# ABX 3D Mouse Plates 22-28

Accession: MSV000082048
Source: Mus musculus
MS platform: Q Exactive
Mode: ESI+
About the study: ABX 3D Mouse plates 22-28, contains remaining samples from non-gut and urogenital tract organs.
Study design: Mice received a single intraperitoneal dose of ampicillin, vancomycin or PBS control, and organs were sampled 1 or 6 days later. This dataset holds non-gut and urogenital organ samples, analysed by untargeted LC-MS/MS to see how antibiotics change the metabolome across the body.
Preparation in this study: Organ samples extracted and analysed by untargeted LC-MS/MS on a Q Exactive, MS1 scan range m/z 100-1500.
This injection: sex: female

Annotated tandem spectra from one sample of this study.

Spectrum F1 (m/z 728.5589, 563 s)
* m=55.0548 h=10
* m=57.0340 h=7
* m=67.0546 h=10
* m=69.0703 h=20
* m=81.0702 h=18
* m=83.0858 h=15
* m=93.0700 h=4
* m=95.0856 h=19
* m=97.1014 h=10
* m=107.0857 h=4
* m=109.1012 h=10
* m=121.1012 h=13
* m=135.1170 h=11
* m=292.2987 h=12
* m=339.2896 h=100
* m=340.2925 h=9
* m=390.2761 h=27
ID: Ion formula C41H79NO7P+; adduct and structure open. Class: Glycerophospholipids. Confidence 1.00.

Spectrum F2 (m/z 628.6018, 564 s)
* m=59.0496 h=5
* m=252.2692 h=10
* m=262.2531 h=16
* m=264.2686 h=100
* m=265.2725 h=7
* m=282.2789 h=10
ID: Lipid: Cer 18:1;O2/24:2 (C42H79NO3, [M+H-H2O]+). Double-bond positions are not determined.

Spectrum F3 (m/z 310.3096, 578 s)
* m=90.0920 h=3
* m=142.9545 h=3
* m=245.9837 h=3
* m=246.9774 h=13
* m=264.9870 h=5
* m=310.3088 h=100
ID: No annotation.

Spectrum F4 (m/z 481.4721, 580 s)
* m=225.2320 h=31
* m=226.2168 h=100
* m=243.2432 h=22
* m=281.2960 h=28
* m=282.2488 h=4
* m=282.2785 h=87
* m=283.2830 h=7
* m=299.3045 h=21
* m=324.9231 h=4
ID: Likely formula C30H60N2O2 ([M+H]+, ion C30H61N2O2+). Confidence 0.96.
Possible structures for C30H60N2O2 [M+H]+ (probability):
  CCCCCCCCCCCCCCCC(=O)NCCNC(=O)CCCCCCCCCCC (in silico), p=0.18
  other, p=0.82

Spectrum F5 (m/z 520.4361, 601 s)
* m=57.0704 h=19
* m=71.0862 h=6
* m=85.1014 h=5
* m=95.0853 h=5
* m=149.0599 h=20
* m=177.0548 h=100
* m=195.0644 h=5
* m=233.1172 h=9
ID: Likely formula C32H54O4 ([M+NH4]+, ion C32H58NO4+). Confidence 0.99.

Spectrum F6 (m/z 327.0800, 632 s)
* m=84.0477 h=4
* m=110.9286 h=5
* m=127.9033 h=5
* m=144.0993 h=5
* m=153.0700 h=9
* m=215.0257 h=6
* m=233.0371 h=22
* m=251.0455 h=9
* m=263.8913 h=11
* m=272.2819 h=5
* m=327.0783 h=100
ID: No confident match or formula.

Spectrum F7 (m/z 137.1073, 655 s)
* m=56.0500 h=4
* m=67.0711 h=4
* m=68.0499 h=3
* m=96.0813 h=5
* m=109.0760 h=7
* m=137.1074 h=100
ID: Ion formula C8H13N2+; adduct and structure open. Confidence 1.00.

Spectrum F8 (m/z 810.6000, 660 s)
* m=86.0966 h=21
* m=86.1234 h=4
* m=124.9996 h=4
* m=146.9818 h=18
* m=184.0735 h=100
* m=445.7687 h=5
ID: Likely formula C46H84NO8P ([M+H]+, ion C46H85NO8P+). Class: Glycerophospholipids. Confidence 0.91.

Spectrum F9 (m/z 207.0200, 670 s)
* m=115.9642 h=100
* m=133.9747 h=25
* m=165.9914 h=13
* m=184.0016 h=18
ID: No confident match or formula.

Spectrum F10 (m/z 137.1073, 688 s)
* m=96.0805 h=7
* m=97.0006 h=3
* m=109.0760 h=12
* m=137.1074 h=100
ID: Ion formula C8H13N2+; adduct and structure open. Confidence 1.00.

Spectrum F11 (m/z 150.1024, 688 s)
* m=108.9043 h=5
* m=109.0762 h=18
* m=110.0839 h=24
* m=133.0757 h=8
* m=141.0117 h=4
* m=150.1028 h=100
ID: Ion formula C8H12N3+; adduct and structure open. Confidence 0.99.

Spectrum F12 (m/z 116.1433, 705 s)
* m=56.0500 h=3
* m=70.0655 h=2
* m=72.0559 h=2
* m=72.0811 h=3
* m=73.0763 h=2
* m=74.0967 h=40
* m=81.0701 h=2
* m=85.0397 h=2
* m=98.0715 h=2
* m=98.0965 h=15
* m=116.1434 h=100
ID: Likely formula C7H17N ([M+H]+, ion C7H18N+). Class: Organonitrogen compounds. Confidence 0.97.
Possible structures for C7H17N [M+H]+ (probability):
  N,N-diethylpropan-2-amine, CCN(CC)C(C)C, p=0.10
  CCCN(CC)CC, p=0.06
  other, p=0.84

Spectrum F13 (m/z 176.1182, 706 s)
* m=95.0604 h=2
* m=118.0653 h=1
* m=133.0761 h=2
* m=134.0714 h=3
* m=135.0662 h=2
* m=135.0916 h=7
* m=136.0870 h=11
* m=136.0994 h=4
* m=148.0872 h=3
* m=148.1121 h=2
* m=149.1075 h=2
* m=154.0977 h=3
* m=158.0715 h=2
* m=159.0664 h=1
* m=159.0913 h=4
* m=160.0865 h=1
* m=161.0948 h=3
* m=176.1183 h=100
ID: Ion formula C10H14N3+; adduct and structure open. Confidence 0.99.

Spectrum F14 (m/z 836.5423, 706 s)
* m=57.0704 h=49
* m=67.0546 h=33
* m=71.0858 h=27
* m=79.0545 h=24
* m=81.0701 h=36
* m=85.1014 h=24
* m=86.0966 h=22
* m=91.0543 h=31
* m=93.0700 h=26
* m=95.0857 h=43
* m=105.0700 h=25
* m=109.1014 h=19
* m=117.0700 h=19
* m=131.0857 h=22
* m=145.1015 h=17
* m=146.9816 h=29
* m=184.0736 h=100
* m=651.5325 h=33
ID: Likely formula C46H78NO10P ([M+H]+, ion C46H79NO10P+). Class: Glycerophospholipids. Confidence 0.92.

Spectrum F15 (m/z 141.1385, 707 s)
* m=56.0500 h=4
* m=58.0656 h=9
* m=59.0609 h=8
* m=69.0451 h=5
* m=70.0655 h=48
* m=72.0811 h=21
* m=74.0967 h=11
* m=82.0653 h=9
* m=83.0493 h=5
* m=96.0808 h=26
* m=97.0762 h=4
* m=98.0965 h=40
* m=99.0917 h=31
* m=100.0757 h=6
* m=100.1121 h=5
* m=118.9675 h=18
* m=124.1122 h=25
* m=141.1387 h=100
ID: Ion formula C8H17N2+; adduct and structure open. Confidence 0.99.

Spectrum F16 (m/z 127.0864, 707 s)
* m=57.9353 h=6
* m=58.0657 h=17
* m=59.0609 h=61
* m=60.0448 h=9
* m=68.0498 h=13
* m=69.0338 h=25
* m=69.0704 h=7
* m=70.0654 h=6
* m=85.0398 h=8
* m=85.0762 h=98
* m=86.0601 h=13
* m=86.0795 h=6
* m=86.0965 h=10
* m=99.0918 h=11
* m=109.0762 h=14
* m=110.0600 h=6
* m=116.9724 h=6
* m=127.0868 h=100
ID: Ion formula C6H11N2O+; adduct and structure open. Confidence 1.00.

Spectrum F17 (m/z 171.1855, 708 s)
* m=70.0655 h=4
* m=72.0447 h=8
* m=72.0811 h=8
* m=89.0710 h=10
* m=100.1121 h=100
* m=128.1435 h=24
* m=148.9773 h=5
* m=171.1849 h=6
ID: Ion formula C10H23N2+; adduct and structure open. Confidence 0.98.

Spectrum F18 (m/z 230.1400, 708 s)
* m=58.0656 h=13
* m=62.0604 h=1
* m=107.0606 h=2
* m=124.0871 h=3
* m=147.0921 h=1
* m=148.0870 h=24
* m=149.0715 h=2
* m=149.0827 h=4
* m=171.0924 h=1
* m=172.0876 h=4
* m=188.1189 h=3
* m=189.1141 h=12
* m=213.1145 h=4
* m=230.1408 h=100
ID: Ion formula C12H16N5+; adduct and structure open. Class: Diazines. Confidence 1.00.
